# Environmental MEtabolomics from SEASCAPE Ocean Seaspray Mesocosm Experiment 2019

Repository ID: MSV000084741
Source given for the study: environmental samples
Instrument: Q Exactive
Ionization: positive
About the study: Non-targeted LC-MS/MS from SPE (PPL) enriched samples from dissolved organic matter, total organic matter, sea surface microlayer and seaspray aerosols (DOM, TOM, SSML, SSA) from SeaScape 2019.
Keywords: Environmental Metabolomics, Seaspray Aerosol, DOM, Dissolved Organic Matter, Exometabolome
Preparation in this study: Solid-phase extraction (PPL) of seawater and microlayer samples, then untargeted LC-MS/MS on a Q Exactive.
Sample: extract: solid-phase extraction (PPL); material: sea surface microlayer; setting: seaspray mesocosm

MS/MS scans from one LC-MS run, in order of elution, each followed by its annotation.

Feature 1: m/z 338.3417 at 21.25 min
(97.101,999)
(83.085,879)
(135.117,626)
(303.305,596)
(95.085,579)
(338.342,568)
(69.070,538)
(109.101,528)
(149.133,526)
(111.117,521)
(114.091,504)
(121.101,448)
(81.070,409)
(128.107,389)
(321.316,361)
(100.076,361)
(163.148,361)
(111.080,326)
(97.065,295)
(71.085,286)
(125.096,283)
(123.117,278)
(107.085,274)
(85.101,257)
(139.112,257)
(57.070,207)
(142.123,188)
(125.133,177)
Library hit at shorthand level: FA 22:1 amide | C22H43NO | [M+H]+. Double-bond position and branching are not determined. Class: fatty acid amide.

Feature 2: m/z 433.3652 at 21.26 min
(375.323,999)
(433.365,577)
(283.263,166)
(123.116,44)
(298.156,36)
Unassigned.

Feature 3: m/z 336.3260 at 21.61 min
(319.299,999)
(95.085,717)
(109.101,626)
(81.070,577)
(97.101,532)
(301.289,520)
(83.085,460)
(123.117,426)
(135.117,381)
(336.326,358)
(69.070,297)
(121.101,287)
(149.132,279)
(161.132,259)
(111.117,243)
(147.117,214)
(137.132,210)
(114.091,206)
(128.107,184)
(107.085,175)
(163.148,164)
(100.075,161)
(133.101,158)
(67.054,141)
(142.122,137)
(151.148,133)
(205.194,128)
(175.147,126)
Likely formula C22H41NO ([M+H]+, ion C22H42NO+).

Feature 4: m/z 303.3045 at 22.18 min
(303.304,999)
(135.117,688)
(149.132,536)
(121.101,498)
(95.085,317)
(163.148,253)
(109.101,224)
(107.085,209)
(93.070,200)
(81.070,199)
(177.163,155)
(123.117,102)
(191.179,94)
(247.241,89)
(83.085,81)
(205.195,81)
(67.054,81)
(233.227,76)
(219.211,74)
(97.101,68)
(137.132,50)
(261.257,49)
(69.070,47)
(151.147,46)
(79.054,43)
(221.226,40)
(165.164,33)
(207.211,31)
Composition C22H39+; not identified further.
Candidates for C22H38 [M+H]+, with the chance of each: CCC=CCC=CCC=CCC=CCCCCCCCCC (in silico), p=0.11 | not listed, p=0.89

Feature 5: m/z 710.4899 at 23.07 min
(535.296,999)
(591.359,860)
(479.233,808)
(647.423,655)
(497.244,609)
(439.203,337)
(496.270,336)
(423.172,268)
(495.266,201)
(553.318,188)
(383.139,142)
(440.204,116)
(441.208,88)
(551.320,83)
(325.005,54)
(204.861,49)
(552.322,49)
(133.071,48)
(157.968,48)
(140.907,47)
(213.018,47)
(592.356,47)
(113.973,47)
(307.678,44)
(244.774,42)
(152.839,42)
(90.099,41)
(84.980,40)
Unknown.

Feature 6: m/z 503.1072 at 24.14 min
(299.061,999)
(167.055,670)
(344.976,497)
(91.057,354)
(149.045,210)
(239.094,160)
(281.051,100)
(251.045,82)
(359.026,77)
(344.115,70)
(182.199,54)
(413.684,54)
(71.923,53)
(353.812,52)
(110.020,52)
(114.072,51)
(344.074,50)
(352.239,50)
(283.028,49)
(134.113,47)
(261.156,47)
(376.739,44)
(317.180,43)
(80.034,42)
Not annotated.

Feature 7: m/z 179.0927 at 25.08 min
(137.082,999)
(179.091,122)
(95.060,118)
Composition C8H11N4O+; not identified further.

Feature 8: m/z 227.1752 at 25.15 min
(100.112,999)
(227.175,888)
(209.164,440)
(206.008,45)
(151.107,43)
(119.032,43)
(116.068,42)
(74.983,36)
Composition C12H23N2O2+; not identified further.

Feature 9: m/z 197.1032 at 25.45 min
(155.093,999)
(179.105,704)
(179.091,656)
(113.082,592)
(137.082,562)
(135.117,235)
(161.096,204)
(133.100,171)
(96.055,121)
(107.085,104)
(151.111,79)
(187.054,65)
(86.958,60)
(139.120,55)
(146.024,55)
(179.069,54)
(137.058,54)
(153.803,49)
Likely formula C8H12N4O2 ([M+H]+, ion C8H13N4O2+).

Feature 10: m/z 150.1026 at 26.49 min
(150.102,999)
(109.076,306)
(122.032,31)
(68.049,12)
Composition C8H12N3+; not identified further.

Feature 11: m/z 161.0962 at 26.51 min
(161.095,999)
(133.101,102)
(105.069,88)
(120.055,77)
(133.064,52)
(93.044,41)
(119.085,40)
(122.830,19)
Composition C11H13O+; not identified further.
